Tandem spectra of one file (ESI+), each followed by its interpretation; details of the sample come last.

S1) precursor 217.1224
79.0545 5 C6H7+
91.0543 4 C7H7+
97.0286 35 C5H5O2+
105.0700 7 C8H9+
107.0857 3 C8H11+
110.0364 2
111.0443 2 C6H7O2+
117.0700 3 C9H9+
119.0857 3 C9H11+ (loss of C5H6O2)
123.0442 10 C7H7O2+ (loss of C7H10)
129.0700 4 C10H9+ (loss of C4H8O2)
133.1013 15 C10H13+ (loss of C4H4O2)
147.0442 4 C9H7O2+ (loss of C5H10)
147.1170 3 C11H15+ (loss of C3H2O2)
161.0599 2 C10H9O2+ (loss of C4H8)
173.0600 6 C11H9O2+ (loss of C3H8)
174.0678 10 C11H10O2+•
175.0755 4 C11H11O2+ (loss of C3H6)
187.0756 6 C12H11O2+ (loss of C2H6)
188.0834 5 C12H12O2+•
189.0911 2 C12H13O2+ (loss of C2H4)
217.1227 100 precursor
-> Ion formula C14H17O2+; adduct and structure open. RT = 577 s

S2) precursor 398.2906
81.0702 36 C6H9+
91.0544 34 C7H7+
93.0701 40 C7H9+
95.0857 28 C7H11+
99.0442 100 C5H7O2+
101.0598 53 C5H9O2+
105.0701 28 C8H9+
107.0858 33 C8H11+
117.0701 40 C9H9+
119.0857 33 C9H11+
121.1013 28 C9H13+
129.0548 30 C6H9O3+
129.0699 29 C10H9+
131.0705 75 C6H11O3+
131.0854 46 C10H11+
133.1014 31 C10H13+
143.0856 26 C11H11+
145.1013 46 C11H13+
157.1012 26 C12H13+
159.1170 32 C12H15+
187.1484 35 C14H19+
291.1960 47
-> Ion C22H40NO5+, likely [M+NH4]+ of C22H36O5; structure open. RT = 597 s

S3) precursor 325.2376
79.0545 42 C6H7+
81.0701 56 C6H9+
91.0543 20 C7H7+
93.0700 67 C7H9+
95.0856 41 C7H11+
107.0856 45 C8H11+
109.1013 27 C8H13+
119.0856 22 C9H11+
121.1013 60 C9H13+
123.1169 23 C9H15+
125.0599 19 C7H9O2+
131.0857 29 C10H11+
133.1013 32 C10H13+
135.1169 100 C10H15+
145.1013 30 C11H13+
147.1169 26 C11H15+
149.1327 62 C11H17+
159.1170 32 C12H15+
173.1327 27 C13H17+
205.1953 26 C15H25+
215.1797 99 C16H23+
233.1903 97 C16H25O+ (loss of C3H8O3)
-> Ion formula C19H33O4+; adduct and structure open. RT = 568 s

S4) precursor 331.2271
79.0545 9 C6H7+
81.0702 13 C6H9+
83.0494 13 C5H7O+
91.0544 12 C7H7+
93.0700 12 C7H9+
95.0857 12 C7H11+
101.0599 72 C5H9O2+
105.0700 11 C8H9+
107.0856 11 C8H11+
111.0442 84 C6H7O2+
117.0700 10 C9H9+
119.0857 12 C9H11+
129.0548 100 C6H9O3+
131.0856 12 C10H11+
145.1013 14 C11H13+
147.0654 84
147.1171 11 C11H15+
157.1014 9 C12H13+
169.1014 10 C13H13+
171.1170 9 C13H15+
299.2009 12 C20H27O2+ (loss of CH4O)
331.2269 14 precursor
-> Ion formula C21H31O3+; adduct and structure open. RT = 613 s

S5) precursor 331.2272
81.0702 44 C6H9+
91.0543 39 C7H7+
93.0700 38 C7H9+
95.0857 38 C7H11+
97.0650 41 C6H9O+
101.0599 100 C5H9O2+
105.0701 38 C8H9+
107.0857 35 C8H11+
111.0442 73 C6H7O2+
117.0700 49 C9H9+
119.0857 40 C9H11+
129.0548 70 C6H9O3+
129.0698 36 C10H9+
131.0857 53 C10H11+
133.1014 35 C10H13+
145.1014 55 C11H13+
171.1171 38 C13H15+
187.1484 68 C14H19+
281.1911 38 C20H25O+ (loss of CH6O2)
296.1733 59
299.2009 47 C20H27O2+ (loss of CH4O)
331.2272 47 precursor
-> Ion formula C21H31O3+; adduct and structure open. RT = 574 s

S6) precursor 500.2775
79.0545 27 C6H7+
81.0702 25 C6H9+
91.0544 34 C7H7+
93.0700 29 C7H9+
95.0857 22 C7H11+
105.0700 21 C8H9+
107.0856 18 C8H11+
109.1014 10 C8H13+
117.0700 19 C9H9+
119.0857 22 C9H11+
121.1013 13 C9H13+
129.0549 14 C6H9O3+
129.0698 9 C10H9+
131.0857 27 C10H11+
133.1013 14 C10H13+
143.0857 8 C11H11+
145.1014 16 C11H13+
147.1169 8 C11H15+
157.1015 8 C12H13+
159.1171 12 C12H15+
201.1641 11 C15H21+
359.2587 100 C23H35O3+
-> LPE 20:5, C25H42NO7P, [M+H]+; lysophosphatidylethanolamine by its class-specific fragments. RT = 570 s

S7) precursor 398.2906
79.0545 32 C6H7+
81.0702 31 C6H9+
91.0544 39 C7H7+
93.0700 46 C7H9+
99.0442 100 C5H7O2+
101.0599 44 C5H9O2+
105.0700 28 C8H9+
117.0700 44 C9H9+
119.0857 30 C9H11+
121.0650 31 C8H9O+
129.0701 31 C10H9+
131.0705 79 C6H11O3+
131.0858 47 C10H11+
133.1013 30 C10H13+
143.0858 29 C11H11+
145.1014 35 C11H13+
153.0912 25 C9H13O2+
157.1014 25 C12H13+
159.1171 31 C12H15+
169.1014 26 C13H13+
183.1171 29 C14H15+
187.1483 25 C14H19+
-> Ion formula C22H40NO5+; adduct and structure open. Class: Fatty Acyls. RT = 591 s

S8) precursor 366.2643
79.0545 24 C6H7+
81.0701 26
91.0543 23 C7H7+
93.0700 30 C7H9+
105.0700 22 C8H9+
107.0492 40 C7H7O+
107.0856 26 C8H11+
117.0699 19 C9H9+
119.0856 23 C9H11+
121.1012 24 C9H13+
129.0699 17 C10H9+
131.0856 28 C10H11+
133.1012 17 C10H13+
143.0856 18 C11H11+
145.1013 28 C11H13+
149.0962 100 C10H13O+
157.1013 17 C12H13+
159.1170 17 C12H15+
169.1013 21 C13H13+
183.1170 19 C14H15+
187.1118 17
189.1275 16 C13H17O+
-> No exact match. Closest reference: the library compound, CC1CCC2(C)C(CC(O)C(O)C23CO3)C1(C)CCc1ccoc1 ([M+NH4]+ 352.2482), shifted by +14.0157 (+CH2). That gives C21H32O4 ([M+NH4]+). The scaffold is a hypothesis. RT = 605 s

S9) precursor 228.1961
81.0702 40 C6H9+
83.0858 37 C6H11+
93.0701 12 C7H9+
95.0857 100 C7H11+
97.0649 9 C6H9O+
97.1013 27 C7H13+
105.0700 8 C8H9+
107.0857 8 C8H11+
109.1014 65 C8H13+
111.0806 12 C7H11O+
119.0857 22 C9H11+
123.1169 8 C9H15+
133.1013 26 C10H13+ (loss of C3H13NO2)
135.1170 7 C10H15+ (loss of C3H11NO2)
137.0962 9
147.1171 16 C11H15+ (loss of C2H11NO2)
149.1327 10 C11H17+ (loss of C2H9NO2)
151.1483 12 C11H19+ (loss of C2H7NO2)
175.1484 85 C13H19+ (loss of 2 H2O + NH3)
193.1589 31 C13H21O+ (loss of H2O + NH3)
211.1696 11 C13H23O2+ (loss of NH3)
228.1964 16 precursor
-> Ion formula C13H26NO2+; adduct and structure open. RT = 608 s

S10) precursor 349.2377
79.0545 58 C6H7+
81.0701 77 C6H9+
91.0543 56 C7H7+
93.0700 100 C7H9+
95.0856 49 C7H11+
101.0599 58 C5H9O2+
105.0700 59 C8H9+
107.0493 50 C7H7O+
107.0856 79 C8H11+
117.0700 47 C9H9+
119.0857 55 C9H11+
121.1014 47 C9H13+
129.0548 56 C6H9O3+
131.0856 63 C10H11+
133.1014 44 C10H13+
135.0806 67 C9H11O+
143.0856 41 C11H11+
145.1013 66 C11H13+
149.0964 47 C10H13O+
151.0757 47 C9H11O2+
169.1013 44 C13H13+
349.2368 42 precursor
-> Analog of Norethandrolone (CCC1(O)CCC2C3CCC4=CC(=O)CCC4C3CCC21C); mass difference +46.0055, +CH2O2. Ion C21H33O4+, neutral C21H32O4. The formula is firmer than the structure. RT = 609 s

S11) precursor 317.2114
79.0545 15 C6H7+
91.0543 15 C7H7+
93.0700 27 C7H9+
105.0699 8 C8H9+
107.0492 9 C7H7O+
107.0856 20 C8H11+
109.1013 11 C8H13+
117.0700 25 C9H9+
119.0856 13 C9H11+
121.0649 22 C8H9O+
135.0805 65 C9H11O+
137.0962 9 C9H13O+
145.0649 19 C10H9O+
161.0963 7 C11H13O+
163.0756 87 C10H11O2+
165.0911 12 C10H13O2+
177.0910 7 C11H13O2+
181.0860 7 C10H13O3+
191.0704 16 C11H11O3+
195.1017 100 C11H15O3+
223.0966 21
317.2118 12 precursor
-> Ion formula C20H29O3+; adduct and structure open. RT = 564 s

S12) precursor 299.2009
81.0702 16 C6H9+
91.0544 11 C7H7+
93.0701 12 C7H9+
95.0857 14 C7H11+
97.0650 18 C6H9O+
105.0701 11 C8H9+
107.0857 31 C8H11+
109.1014 12 C8H13+
131.0858 12 C10H11+
133.1013 11 C10H13+
145.1014 21 C11H13+
149.0964 62 C10H13O+
151.1120 20 C10H15O+
157.1013 13 C12H13+
169.1015 13 C13H13+
171.1170 12 C13H15+
183.1171 12 C14H15+
187.1122 11 C13H15O+
197.1326 12 C15H17+
239.1802 11 C18H23+ (loss of C2H4O2)
281.1897 21 C20H25O+ (loss of H2O)
299.2010 100 precursor
-> Ion formula C20H27O2+; adduct and structure open. RT = 607 s

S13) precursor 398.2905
79.0544 22 C6H7+
81.0700 32 C6H9+
91.0542 46 C7H7+
93.0699 26 C7H9+
105.0699 58 C8H9+
117.0698 30 C9H9+
119.0855 45 C9H11+
129.0698 24 C10H9+
131.0855 35 C10H11+
141.0699 21 C11H9+
143.0856 25 C11H11+
145.1012 52 C11H13+
147.1168 100 C11H15+
149.0961 21 C10H13O+
157.1012 30 C12H13+
159.1169 36 C12H15+
169.1012 35 C13H13+
171.1168 21 C13H15+
183.1168 36 C14H15+
187.1117 40 C13H15O+
201.1273 24 C14H17O+
219.1380 37
-> Ion formula C22H40NO5+; adduct and structure open. RT = 578 s

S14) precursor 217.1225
79.0545 6 C6H7+
91.0544 5 C7H7+
97.0286 42 C5H5O2+
105.0700 9 C8H9+
107.0856 5 C8H11+
110.0363 2
111.0442 3 C6H7O2+
117.0700 3 C9H9+
119.0857 3 C9H11+ (loss of C5H6O2)
123.0442 15 C7H7O2+ (loss of C7H10)
129.0701 4 C10H9+ (loss of C4H8O2)
133.1013 19 C10H13+ (loss of C4H4O2)
147.0443 4 C9H7O2+ (loss of C5H10)
147.1169 4 C11H15+ (loss of C3H2O2)
161.0599 3 C10H9O2+ (loss of C4H8)
173.0600 7 C11H9O2+ (loss of C3H8)
174.0678 11 C11H10O2+•
175.0756 5 C11H11O2+ (loss of C3H6)
187.0756 7 C12H11O2+ (loss of C2H6)
188.0835 6 C12H12O2+•
189.0912 2 C12H13O2+ (loss of C2H4)
217.1227 100 precursor
-> Ion formula C14H17O2+; adduct and structure open. RT = 571 s

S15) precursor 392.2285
81.0702 3
83.0493 10 C5H7O+
97.0649 7 C6H9O+
107.0858 3
111.0442 50 C6H7O2+
115.0755 25 C6H11O2+
119.0856 3
129.0547 21 C6H9O3+
143.0705 50 C7H11O3+
149.0236 32 C8H5O3+
150.0269 17
159.1169 3
161.0812 39 C7H13O4+
183.1020 10 C10H15O3+
215.1281 100 C11H19O4+
297.1853 3
343.1930 4
357.1689 3
357.2068 7
361.1868 4 C17H29O8+ (loss of CH5N)
375.1801 4
375.2225 6
-> Ion C18H34NO8+, likely [M+NH4]+ of C18H30O8; structure open. RT = 563 s

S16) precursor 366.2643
81.0702 42 C6H9+
91.0544 59 C7H7+
95.0857 44 C7H11+
105.0700 41 C8H9+
117.0700 71 C9H9+
129.0700 60 C10H9+
131.0857 78 C10H11+
141.0701 49 C11H9+
143.0858 100 C11H11+
145.1014 65 C11H13+
155.0857 43 C12H11+
157.1015 44 C12H13+
167.0858 42 C13H11+
169.1015 51 C13H13+
181.1013 42 C14H13+
183.1171 60 C14H15+
185.1327 54 C14H17+
197.1328 42 C15H17+
209.1329 89
227.1434 51
259.1698 41
281.1904 40 C20H25O+ (loss of CH11NO3)
-> Ion C21H36NO4+, likely [M+NH4]+ of C21H32O4; structure open. RT = 593 s

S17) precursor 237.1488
105.0701 9 C8H9+
107.0857 9 C8H11+
119.0857 17 C9H11+
121.1013 13 C9H13+
131.0856 23 C10H11+
133.1013 14 C10H13+
135.1170 12 C10H15+
145.1013 5 C11H13+ (loss of C3H8O3)
149.0963 8 C10H13O+ (loss of C4H8O2)
149.1329 5 C11H17+ (loss of C3H4O3)
159.1171 85 C12H15+ (loss of C2H6O3)
161.1327 88 C12H17+ (loss of C2H4O3)
163.1120 6 C11H15O+ (loss of C3H6O2)
177.0913 10 C11H13O2+ (loss of C3H8O)
177.1276 16 C12H17O+ (loss of C2H4O2)
187.1120 17 C13H15O+ (loss of CH6O2)
190.0988 6
191.1432 20 C13H19O+ (loss of CH2O2)
204.1147 8
205.1226 100 C13H17O2+ (loss of CH4O)
219.1383 100 C14H19O2+ (loss of H2O)
237.1481 18 precursor
-> Ion C14H21O3+, likely [M+H]+ of C14H20O3; structure open. RT = 567 s

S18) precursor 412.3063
79.0546 27 C6H7+
81.0702 37 C6H9+
91.0544 57 C7H7+
93.0700 32 C7H9+
105.0701 31 C8H9+
117.0701 87 C9H9+
119.0858 43 C9H11+
129.0701 35 C10H9+
131.0857 56 C10H11+
133.1014 38 C10H13+
141.0701 30 C11H9+
143.0858 55 C11H11+
145.1015 38 C11H13+
157.1015 36 C12H13+
159.1171 25 C12H15+
161.0964 100 C11H13O+
169.1015 28 C13H13+
171.1170 28 C13H15+
181.1015 25 C14H13+
183.1171 35 C14H15+
197.1328 28 C15H17+
223.1487 25 C17H19+
-> Ion formula C23H42NO5+; adduct and structure open. RT = 616 s

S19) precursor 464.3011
93.0700 33 C7H9+
95.0856 40 C7H11+
106.0500 54 C3H8NO3+
107.0856 69 C8H11+
109.1013 100 C8H13+
121.1013 77 C9H13+
133.1013 55 C10H13+
135.0806 35 C9H11O+
135.1169 94 C10H15+
145.1014 51 C11H13+
147.1169 50 C11H15+
151.1120 83 C10H15O+
159.1169 67 C12H15+
161.1326 34 C12H17+
171.1169 61 C13H15+
173.1327 49 C13H17+
185.1327 68 C14H17+
214.1440 32 C11H20NO3+
241.1954 41 C18H25+
346.2384 33 C21H32NO3+
428.2801 92 C26H38NO4+ (loss of 2 H2O)
446.2897 56 C26H40NO5+ (loss of H2O)
-> Ion formula C26H42NO6+; adduct and structure open. RT = 563 s

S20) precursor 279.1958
93.0700 1
95.0857 1
105.0700 2
107.0856 2
117.0699 2
119.0857 3
131.0857 4 C10H11+
133.1013 2
145.1013 24 C11H13+
147.1169 2
159.1170 22 C12H15+
163.1119 3
173.0963 1
173.1326 3
177.0912 2
191.1068 14 C12H15O2+ (loss of C5H12O)
201.1640 25 C15H21+ (loss of C2H6O3)
205.1225 9 C13H17O2+ (loss of C4H10O)
219.1746 6 C15H23O+ (loss of C2H4O2)
229.1590 1
247.1696 100 C16H23O2+ (loss of CH4O)
279.1966 4 precursor
-> Ion formula C17H27O3+; adduct and structure open. RT = 613 s

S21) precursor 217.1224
79.0545 10 C6H7+
91.0543 5 C7H7+
97.0285 15 C5H5O2+
105.0700 7 C8H9+
107.0856 7 C8H11+
111.0441 4 C6H7O2+
119.0857 3 C9H11+ (loss of C5H6O2)
123.0442 37 C7H7O2+ (loss of C7H10)
129.0700 3 C10H9+ (loss of C4H8O2)
133.1013 6 C10H13+ (loss of C4H4O2)
136.0520 10 C8H8O2+•
147.0441 7 C9H7O2+ (loss of C5H10)
149.0599 22 C9H9O2+ (loss of C5H8)
151.0755 3 C9H11O2+ (loss of C5H6)
161.0599 3 C10H9O2+ (loss of C4H8)
162.0677 3
173.0599 3 C11H9O2+ (loss of C3H8)
174.0677 5 C11H10O2+•
175.0755 3 C11H11O2+ (loss of C3H6)
187.0755 4 C12H11O2+ (loss of C2H6)
188.0833 3
217.1227 100 precursor
-> Ion formula C14H17O2+; adduct and structure open. RT = 565 s

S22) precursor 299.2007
81.0701 16 C6H9+
91.0543 16 C7H7+
97.0649 24 C6H9O+
117.0700 23 C9H9+
129.0700 23 C10H9+
131.0856 21 C10H11+
143.0858 22 C11H11+
145.1014 17 C11H13+
157.1015 27 C12H13+
159.1171 17 C12H15+
169.1014 31 C13H13+
171.1170 24 C13H15+
183.1171 25 C14H15+
185.0963 23 C13H13O+
185.1326 18 C14H17+
187.1119 32 C13H15O+
197.1327 17 C15H17+
201.1275 17 C14H17O+ (loss of C6H10O)
211.1122 20 C15H15O+ (loss of C5H12O)
229.1227 39 C15H17O2+ (loss of C5H10)
281.1900 30 C20H25O+ (loss of H2O)
299.2005 100 precursor
-> Ion formula C20H27O2+; adduct and structure open. RT = 598 s

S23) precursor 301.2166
81.0702 12 C6H9+
93.0701 10 C7H9+
95.0857 9 C7H11+
107.0857 65 C8H11+
109.1014 42 C8H13+
119.0858 9 C9H11+
133.1014 21 C10H13+
135.1170 10 C10H15+
149.0964 8 C10H13O+
151.1120 61 C10H15O+
157.1015 15 C12H13+
171.1172 17 C13H15+
185.1329 13 C14H17+
199.1484 14 C15H19+
215.1799 9 C16H23+ (loss of C4H6O2)
240.1875 9
241.1599 12 C17H21O+ (loss of C3H8O)
241.1955 100 C18H25+ (loss of C2H4O2)
259.2061 34 C18H27O+ (loss of C2H2O)
265.1956 8 C20H25+ (loss of 2 H2O)
283.2060 88 C20H27O+ (loss of H2O)
301.2164 29 precursor
-> Ion formula C20H29O2+; adduct and structure open. RT = 617 s

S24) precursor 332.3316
81.0702 4 C6H9+
91.0544 39 C7H7+
93.0700 2 C7H9+
95.0857 4 C7H11+
105.0700 2 C8H9+
107.0857 2 C8H11+
109.1013 3 C8H13+
119.0857 6 C9H11+
121.1013 2 C9H13+
131.0858 2 C10H11+
135.1168 2 C10H15+
147.1171 2 C11H15+
149.0964 3
195.1382 2
223.1320 2
223.1685 2
240.2689 24 C16H34N+ (loss of C7H8)
269.1893 3
279.2324 3
297.1857 3
315.1959 3
332.3317 100 precursor
-> Ion formula C23H42N+; adduct and structure open. RT = 607 s

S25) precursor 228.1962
81.0702 40 C6H9+
83.0858 35 C6H11+
93.0701 14 C7H9+
95.0857 100 C7H11+
97.0649 10 C6H9O+
97.1014 28 C7H13+
100.1121 8 C6H14N+
101.1156 10
105.0700 8 C8H9+
107.0856 9 C8H11+
109.1014 69 C8H13+
111.0807 12 C7H11O+
119.0857 22 C9H11+
133.1013 29 C10H13+ (loss of C3H13NO2)
137.0963 10
147.1169 15 C11H15+ (loss of C2H11NO2)
149.1329 9 C11H17+ (loss of C2H9NO2)
151.1485 11 C11H19+ (loss of C2H7NO2)
175.1484 83 C13H19+ (loss of 2 H2O + NH3)
193.1590 32 C13H21O+ (loss of H2O + NH3)
211.1701 10 C13H23O2+ (loss of NH3)
228.1970 14 precursor
-> Ion formula C13H26NO2+; adduct and structure open. RT = 590 s

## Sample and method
Source given for the study: Ocean Environmental Samples
MS platform: Q Exactive
This injection: method: Q Exactive
Title: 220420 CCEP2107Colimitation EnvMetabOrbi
Tags: Ocean
